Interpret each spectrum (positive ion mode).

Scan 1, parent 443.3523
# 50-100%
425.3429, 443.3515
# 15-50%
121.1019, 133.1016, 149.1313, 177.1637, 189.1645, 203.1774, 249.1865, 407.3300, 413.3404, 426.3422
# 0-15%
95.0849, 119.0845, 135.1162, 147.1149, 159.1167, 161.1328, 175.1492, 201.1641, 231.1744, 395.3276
Peaks explained: 425.3429 C29H45O2+, 249.1865 C16H25O2+, 177.1637 C13H21+. The ion is C29H47O3+. Confidence 1.00. RT = 6.4 min

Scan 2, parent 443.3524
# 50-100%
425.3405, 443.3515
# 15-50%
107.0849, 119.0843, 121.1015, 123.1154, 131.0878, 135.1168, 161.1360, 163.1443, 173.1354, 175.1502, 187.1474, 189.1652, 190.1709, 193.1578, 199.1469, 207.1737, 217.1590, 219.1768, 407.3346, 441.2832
Fragments: 425.3405 C29H45O2+, 407.3346 C29H43O+, 199.1469 C15H19+, 193.1578 C13H21O+, 121.1015 C9H13+, 107.0849 C8H11+. The ion is C29H47O3+. Confidence 0.99. RT = 5.4 min.
Candidates for C29H46O3 [M+H]+, with the chance of each: CC1(C)CCC2(O)C(=O)CC3(C)C(=CCC4C5(C)CCC(O)C(C)(C)C5CCC43C)C2C1: 0.10; CC1(C)CCC2C(=O)CC3(C)C(=CCC4C5(C)CCC(O)C(C)(CO)C5CCC43C)C2C1 (in silico): 0.05; not listed: 0.85

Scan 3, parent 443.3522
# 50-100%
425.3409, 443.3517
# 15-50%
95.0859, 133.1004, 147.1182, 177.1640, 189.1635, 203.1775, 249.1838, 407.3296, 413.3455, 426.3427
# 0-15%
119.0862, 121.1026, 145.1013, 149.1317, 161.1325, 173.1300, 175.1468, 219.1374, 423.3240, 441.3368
The ion is C29H47O3+. Confidence 1.00. RT = 6.4 min

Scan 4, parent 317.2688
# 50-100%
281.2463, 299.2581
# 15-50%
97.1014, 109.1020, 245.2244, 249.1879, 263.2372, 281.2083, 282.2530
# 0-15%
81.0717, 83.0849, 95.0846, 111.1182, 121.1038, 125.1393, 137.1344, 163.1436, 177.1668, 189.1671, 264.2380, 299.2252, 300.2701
The ion is C18H37O4+. Confidence 0.99. RT = 5.6 min.
Candidates for C18H36O4 [M+H]+, with the chance of each: 9,10-Dihydroxystearic acid, CCCCCCCCC(O)C(O)CCCCCCCC(=O)O: 0.10; 15,16-Dihydroxyoctadecanoic acid, CCC(O)C(O)CCCCCCCCCCCCCC(=O)O: 0.04; 10,11-dihydroxy stearic acid, CCCCCCCC(O)C(O)CCCCCCCCC(=O)O: 0.04; 9,12-dihydroxy stearic acid, CCCCCCC(O)CCC(O)CCCCCCCC(=O)O: 0.03; not listed: 0.79

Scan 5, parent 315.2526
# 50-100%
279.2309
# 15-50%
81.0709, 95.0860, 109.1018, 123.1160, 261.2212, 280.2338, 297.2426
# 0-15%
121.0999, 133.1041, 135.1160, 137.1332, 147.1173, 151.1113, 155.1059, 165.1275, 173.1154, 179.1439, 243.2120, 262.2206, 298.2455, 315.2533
Peaks explained: 297.2426 C18H33O3+, 279.2309 C18H31O2+, 261.2212 C18H29O+, 109.1018 C8H13+, 95.0860 C7H11+, 81.0709 C6H9+. The ion is C18H35O4+. Confidence 1.00. RT = 5.8 min

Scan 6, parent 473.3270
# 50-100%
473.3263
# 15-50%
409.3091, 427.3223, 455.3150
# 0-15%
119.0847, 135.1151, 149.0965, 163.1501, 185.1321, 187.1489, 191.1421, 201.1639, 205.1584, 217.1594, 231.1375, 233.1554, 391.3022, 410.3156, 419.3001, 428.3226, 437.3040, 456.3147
The ion is C29H45O5+. Confidence 1.00. RT = 5.7 min

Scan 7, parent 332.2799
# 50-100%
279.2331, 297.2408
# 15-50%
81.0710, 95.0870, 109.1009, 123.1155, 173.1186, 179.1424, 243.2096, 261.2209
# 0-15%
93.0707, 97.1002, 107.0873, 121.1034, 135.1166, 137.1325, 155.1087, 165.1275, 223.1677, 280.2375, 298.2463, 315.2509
Likely formula C18H34O4 ([M+NH4]+, ion C18H38NO4+). Confidence 0.96. RT = 5.8 min

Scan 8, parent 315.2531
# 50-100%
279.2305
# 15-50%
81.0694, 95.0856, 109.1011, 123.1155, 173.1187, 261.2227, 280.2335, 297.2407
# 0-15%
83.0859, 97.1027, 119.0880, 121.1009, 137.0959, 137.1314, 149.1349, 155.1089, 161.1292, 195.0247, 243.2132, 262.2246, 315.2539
The ion is C18H35O4+. Confidence 1.00. RT = 5.8 min

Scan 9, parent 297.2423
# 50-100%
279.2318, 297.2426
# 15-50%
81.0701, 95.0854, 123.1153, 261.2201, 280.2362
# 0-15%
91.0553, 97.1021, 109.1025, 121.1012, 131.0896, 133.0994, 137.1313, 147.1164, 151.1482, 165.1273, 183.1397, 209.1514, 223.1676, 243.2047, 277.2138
The ion is C18H33O3+. Possibly formed in the source. Confidence 1.00. RT = 5.8 min

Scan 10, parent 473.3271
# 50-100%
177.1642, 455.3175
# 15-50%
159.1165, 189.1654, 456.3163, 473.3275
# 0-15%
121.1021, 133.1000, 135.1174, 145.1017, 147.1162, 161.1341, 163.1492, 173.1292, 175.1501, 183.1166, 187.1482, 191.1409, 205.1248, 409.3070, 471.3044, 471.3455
Fragment formulas: 455.3175 C29H43O4+, 189.1654 C14H21+, 177.1642 C13H21+. The ion is C29H45O5+. Confidence 0.99. RT = 5.8 min

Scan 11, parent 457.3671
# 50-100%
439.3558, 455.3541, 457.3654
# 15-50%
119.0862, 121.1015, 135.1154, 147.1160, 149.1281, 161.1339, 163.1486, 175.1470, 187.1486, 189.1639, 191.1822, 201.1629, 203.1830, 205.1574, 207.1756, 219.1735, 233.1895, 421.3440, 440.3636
The ion is C30H49O3+. Confidence 1.00. RT = 6.2 min

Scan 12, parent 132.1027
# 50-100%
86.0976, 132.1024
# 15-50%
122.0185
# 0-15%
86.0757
Likely formula C6H13NO2 ([M+H]+, ion C6H14NO2+). Likely class: Carboxylic acids and derivatives. Confidence 0.93. RT = 6.1 min.
Candidates for C6H13NO2 [M+H]+, with the chance of each: Isoleucine, CCC(C)C(N)C(=O)O: 0.30; Leucine, CC(C)CC(N)C(=O)O: 0.04; not listed: 0.66

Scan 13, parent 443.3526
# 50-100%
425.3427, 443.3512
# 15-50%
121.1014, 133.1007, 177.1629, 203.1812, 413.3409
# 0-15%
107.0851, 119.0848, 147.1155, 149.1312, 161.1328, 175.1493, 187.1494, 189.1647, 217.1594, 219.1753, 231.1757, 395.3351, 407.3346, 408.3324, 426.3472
The ion is C29H47O3+. Confidence 1.00. RT = 6.4 min

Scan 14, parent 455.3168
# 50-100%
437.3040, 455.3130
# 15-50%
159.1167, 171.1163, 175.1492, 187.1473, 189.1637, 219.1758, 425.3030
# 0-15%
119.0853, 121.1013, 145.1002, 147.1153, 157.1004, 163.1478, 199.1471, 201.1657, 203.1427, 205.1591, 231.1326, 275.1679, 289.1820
Peaks explained: 437.3040 C29H41O3+, 175.1492 C13H19+. The ion is C29H43O4+. Confidence 1.00. RT = 5.9 min

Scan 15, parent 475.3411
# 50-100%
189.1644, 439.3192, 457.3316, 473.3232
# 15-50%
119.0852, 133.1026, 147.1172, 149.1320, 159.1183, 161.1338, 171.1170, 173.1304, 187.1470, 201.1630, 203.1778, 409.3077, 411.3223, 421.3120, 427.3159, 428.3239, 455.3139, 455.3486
Main product ions: 457.3316 C29H45O4+, 439.3192 C29H43O3+, 189.1644 C14H21+, 161.1338 C12H17+, 147.1172 C11H15+, 119.0852 C9H11+. The ion is C29H47O5+. Confidence 0.93. RT = 5.4 min

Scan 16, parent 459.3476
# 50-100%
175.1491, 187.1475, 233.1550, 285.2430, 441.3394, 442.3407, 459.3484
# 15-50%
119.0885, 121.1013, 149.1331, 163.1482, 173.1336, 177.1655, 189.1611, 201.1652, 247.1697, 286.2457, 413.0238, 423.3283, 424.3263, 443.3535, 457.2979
Main product ions: 441.3394 C29H45O3+, 285.2430 C17H33O3+, 187.1475 C14H19+, 175.1491 C13H19+. The ion is C29H47O4+. Confidence 1.00. RT = 6.5 min

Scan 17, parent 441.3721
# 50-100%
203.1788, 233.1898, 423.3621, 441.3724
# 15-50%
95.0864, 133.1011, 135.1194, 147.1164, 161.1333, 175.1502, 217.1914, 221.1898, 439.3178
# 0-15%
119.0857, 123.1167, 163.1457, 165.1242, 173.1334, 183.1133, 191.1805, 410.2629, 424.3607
Main product ions: 423.3621 C30H47O+, 233.1898 C16H25O+, 221.1898 C15H25O+, 203.1788 C15H23+, 147.1164 C11H15+, 95.0864 C7H11+. The ion is C30H49O2+. Confidence 1.00. RT = 5.9 min

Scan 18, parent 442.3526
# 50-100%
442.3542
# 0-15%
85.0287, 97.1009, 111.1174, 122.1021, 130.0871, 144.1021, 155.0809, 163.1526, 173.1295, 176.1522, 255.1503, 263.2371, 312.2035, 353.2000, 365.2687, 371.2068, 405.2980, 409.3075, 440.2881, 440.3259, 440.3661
CAR 18:1;O, C25H47NO5, [M+H]+; acylcarnitine by its class-specific fragments. RT = 5.8 min

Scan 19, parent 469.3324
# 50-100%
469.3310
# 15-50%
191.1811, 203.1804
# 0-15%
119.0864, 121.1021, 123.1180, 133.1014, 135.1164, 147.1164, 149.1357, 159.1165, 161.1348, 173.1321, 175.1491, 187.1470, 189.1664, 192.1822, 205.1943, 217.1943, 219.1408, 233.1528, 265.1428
Peaks explained: 217.1943 C16H25+, 203.1804 C15H23+, 191.1811 C14H23+, 173.1321 C13H17+. The ion is C30H45O4+. Likely class: Prenol lipids. Confidence 1.00. RT = 6.0 min

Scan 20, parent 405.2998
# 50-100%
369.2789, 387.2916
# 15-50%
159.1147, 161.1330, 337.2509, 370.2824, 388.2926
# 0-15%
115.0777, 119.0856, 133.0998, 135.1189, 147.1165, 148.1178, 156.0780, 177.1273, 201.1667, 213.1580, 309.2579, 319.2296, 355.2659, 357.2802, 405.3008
The ion is C25H41O4+. Likely class: Steroids and steroid derivatives. Confidence 1.00. RT = 5.7 min

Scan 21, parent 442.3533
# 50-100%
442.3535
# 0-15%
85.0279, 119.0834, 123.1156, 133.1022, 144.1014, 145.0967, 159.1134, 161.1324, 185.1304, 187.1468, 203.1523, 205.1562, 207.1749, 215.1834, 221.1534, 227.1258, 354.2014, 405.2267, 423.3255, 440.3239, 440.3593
Assigned ions: 221.1534 C14H21O2+, 85.0279 C4H5O2+. acylcarnitine; CAR 18:1;O; C25H47NO5; [M+H]+. The places of the oxygens and of any double bond are not determined. RT = 5.8 min

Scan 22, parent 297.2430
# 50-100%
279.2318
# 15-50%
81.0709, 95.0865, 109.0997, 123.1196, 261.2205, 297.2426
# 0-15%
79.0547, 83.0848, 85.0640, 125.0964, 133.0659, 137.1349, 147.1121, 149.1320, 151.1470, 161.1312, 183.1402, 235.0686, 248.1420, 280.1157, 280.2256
The ion is C18H33O3+. Confidence 1.00. RT = 5.8 min

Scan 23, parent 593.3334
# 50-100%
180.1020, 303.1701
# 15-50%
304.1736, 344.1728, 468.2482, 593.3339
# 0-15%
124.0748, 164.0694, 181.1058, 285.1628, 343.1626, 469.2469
Assigned ions: 468.2482 C26H34N3O5+, 343.1626 C14H23N4O6+, 303.1701 C17H23N2O3+, 180.1020 C10H14NO2+, 124.0748 C7H10NO+. Likely formula C33H44N4O6 ([M+H]+, ion C33H45N4O6+). Likely class: Tetrapyrroles and derivatives. Confidence 0.94. RT = 5.4 min.
Candidates for C33H44N4O6 [M+H]+, with the chance of each: Urobilinogen, CCC1=C(C)C(Cc2[nH]c(Cc3[nH]c(CC4NC(=O)C(C)=C4CC)c(C)c3CCC(=O)O)c(CCC(=O)O)c2C)NC1=O: 0.59; CCC1=C(C)C(Cc2[nH]c(Cc3[nH]c(CC4NC(=O)C(CC)=C4C)c(C)c3CCC(=O)O)c(CCC(=O)O)c2C)NC1=O: 0.06; not listed: 0.35

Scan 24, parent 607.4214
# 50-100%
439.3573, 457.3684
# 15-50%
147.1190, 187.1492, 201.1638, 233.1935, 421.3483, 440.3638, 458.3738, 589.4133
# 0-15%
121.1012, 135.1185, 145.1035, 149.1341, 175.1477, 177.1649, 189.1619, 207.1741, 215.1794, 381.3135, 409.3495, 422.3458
Likely formula C35H58O8 ([M+H]+, ion C35H59O8+). Confidence 0.92. RT = 5.7 min

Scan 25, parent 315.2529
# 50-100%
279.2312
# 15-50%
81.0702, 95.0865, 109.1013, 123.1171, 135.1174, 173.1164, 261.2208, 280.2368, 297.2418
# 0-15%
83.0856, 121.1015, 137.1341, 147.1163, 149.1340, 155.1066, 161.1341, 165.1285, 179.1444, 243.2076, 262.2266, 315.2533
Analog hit: cholic acid | CC(CCC(=O)O)C1CCC2C3C(O)CC4CC(O)CCC4(C)C3CC(O)C12C | [M+H-H2O]+ | delta -76.0313 | -C6H4. Ion formula C18H35O4+. The link is tentative. RT = 5.8 min

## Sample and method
Organism or sample type: Mus musculus
Instrument: Bruker impact HD (Q-TOF)
Preparation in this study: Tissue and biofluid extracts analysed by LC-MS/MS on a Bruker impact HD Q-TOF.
Treatment: poly(I:C) (maternal immune stimulation)
Time: embryonic day 17.5
Study: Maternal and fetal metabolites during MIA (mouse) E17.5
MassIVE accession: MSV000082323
